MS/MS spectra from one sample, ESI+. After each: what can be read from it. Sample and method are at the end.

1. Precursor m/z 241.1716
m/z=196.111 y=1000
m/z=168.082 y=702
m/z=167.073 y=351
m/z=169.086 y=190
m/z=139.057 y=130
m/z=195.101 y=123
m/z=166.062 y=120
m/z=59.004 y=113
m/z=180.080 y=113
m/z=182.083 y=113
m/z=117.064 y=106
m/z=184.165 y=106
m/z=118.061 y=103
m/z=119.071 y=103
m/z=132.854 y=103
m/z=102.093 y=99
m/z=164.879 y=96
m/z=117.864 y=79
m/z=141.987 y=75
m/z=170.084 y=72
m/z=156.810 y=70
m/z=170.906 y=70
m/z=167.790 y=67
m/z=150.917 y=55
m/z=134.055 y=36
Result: C16H20N2, seen as [M+H]+; assigned to pheniramine, CN(C)CCC(c1ccccc1)c1ccccn1. (p = 0.96). Retention 172 s.
Fragment ions: 168.082 = C12H10N+ from *C(c1ccccc1)c1ccccn1; 196.111 = C14H14N+ loss of C2H7N
Ranked candidates for C16H20N2 [M+H]+: pheniramine, CN(C)CCC(c1ccccc1)c1ccccn1: 0.96; not listed: 0.04

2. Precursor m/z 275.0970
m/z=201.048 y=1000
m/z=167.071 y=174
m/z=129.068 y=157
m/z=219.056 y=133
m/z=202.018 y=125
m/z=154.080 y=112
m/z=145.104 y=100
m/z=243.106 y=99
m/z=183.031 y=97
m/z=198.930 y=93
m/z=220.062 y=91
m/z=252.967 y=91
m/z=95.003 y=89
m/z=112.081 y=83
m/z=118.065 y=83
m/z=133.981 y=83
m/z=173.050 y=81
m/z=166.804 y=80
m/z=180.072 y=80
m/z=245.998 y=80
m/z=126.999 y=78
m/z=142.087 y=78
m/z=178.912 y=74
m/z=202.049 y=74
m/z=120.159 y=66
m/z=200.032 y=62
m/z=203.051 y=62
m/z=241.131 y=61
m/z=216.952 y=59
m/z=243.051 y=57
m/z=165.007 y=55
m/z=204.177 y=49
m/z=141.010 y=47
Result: C14H15N2O2P, seen as [M+H]+; assigned to Fosenazide, NNC(=O)CP(=O)(c1ccccc1)c1ccccc1. Class: Benzene and substituted derivatives. (p = 1.00). Retention 212 s.
Fragment ions: 141.010 = C6H6O2P+; 183.031 = C7H8N2O2P+ loss of C7H8; 219.056 = C12H12O2P+ loss of C2H4N2
Ranked candidates for C14H15N2O2P [M+H]+: Fosenazide, NNC(=O)CP(=O)(c1ccccc1)c1ccccc1: 1.00; not listed: 0.00

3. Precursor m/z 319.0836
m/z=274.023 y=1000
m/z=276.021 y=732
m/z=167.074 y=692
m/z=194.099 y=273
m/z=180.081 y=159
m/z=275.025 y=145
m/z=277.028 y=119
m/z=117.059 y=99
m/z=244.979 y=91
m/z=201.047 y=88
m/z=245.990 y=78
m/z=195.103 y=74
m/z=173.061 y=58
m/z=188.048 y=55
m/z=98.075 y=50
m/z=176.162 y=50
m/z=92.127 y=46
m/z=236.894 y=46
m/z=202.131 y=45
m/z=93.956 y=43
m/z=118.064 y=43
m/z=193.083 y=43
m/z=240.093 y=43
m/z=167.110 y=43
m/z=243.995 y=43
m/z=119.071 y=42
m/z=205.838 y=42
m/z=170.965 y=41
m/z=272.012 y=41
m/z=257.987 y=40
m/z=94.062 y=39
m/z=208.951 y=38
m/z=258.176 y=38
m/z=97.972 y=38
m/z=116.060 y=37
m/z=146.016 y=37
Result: C16H19BrN2, seen as [M+H]+; assigned to Brompheniramine, CN(C)CCC(c1ccc(Br)cc1)c1ccccn1. Class: Pyridines and derivatives. (p = 0.96). Retention 197 s.
Fragment ions: 245.990 = C12H9BrN+ from *C(c1ccc(Br)cc1)c1ccccn1; 274.023 = C14H13BrN+ loss of C2H7N
Ranked candidates for C16H19BrN2 [M+H]+: Brompheniramine, CN(C)CCC(c1ccc(Br)cc1)c1ccccn1: 0.96; not listed: 0.04

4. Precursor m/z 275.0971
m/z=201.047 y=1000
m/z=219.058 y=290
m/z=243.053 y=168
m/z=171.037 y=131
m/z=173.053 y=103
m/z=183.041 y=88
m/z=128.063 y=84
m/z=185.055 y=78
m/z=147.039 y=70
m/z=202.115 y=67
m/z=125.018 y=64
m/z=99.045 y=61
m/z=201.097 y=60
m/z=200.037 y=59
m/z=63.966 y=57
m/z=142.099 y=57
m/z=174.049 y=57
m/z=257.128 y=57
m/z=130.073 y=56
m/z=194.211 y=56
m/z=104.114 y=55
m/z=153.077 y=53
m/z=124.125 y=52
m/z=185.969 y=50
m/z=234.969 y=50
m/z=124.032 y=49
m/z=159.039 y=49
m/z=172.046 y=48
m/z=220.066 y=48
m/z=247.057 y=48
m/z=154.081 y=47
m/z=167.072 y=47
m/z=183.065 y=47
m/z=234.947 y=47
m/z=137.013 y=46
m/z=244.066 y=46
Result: C14H15N2O2P, seen as [M+H]+; assigned to Fosenazide, NNC(=O)CP(=O)(c1ccccc1)c1ccccc1. Class: Benzene and substituted derivatives. (p = 1.00). Retention 181 s.
Fragment ions: 219.058 = C12H12O2P+ loss of C2H4N2
Ranked candidates for C14H15N2O2P [M+H]+: Fosenazide, NNC(=O)CP(=O)(c1ccccc1)c1ccccc1: 1.00; not listed: 0.00

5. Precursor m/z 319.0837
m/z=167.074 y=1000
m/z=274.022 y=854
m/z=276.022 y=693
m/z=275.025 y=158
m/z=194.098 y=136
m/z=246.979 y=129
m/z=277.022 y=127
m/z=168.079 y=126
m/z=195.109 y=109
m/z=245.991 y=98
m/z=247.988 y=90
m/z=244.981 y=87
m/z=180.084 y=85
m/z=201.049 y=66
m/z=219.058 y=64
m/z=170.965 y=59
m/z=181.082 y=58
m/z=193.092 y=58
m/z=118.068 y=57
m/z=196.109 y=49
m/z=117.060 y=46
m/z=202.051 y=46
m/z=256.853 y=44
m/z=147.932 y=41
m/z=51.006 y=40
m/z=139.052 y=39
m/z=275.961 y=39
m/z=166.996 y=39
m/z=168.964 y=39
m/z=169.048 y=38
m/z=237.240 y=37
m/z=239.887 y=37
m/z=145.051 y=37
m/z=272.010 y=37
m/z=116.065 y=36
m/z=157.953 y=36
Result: C16H19BrN2, seen as [M+H]+; assigned to Brompheniramine, CN(C)CCC(c1ccc(Br)cc1)c1ccccn1. Class: Pyridines and derivatives. (p = 0.97). Retention 199 s.
Fragment ions: 245.991 = C12H9BrN+ from *C(c1ccc(Br)cc1)c1ccccn1; 274.022 = C14H13BrN+ loss of C2H7N
Ranked candidates for C16H19BrN2 [M+H]+: Brompheniramine, CN(C)CCC(c1ccc(Br)cc1)c1ccccn1: 0.97; not listed: 0.03

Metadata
Acquired on: maXis
Study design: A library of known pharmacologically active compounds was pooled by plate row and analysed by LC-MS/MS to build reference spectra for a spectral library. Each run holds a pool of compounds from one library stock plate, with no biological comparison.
Sample metadata: dose: 10 µM; run type: standard; extract: methanol
Study: NIH Pharmacologically Active Library
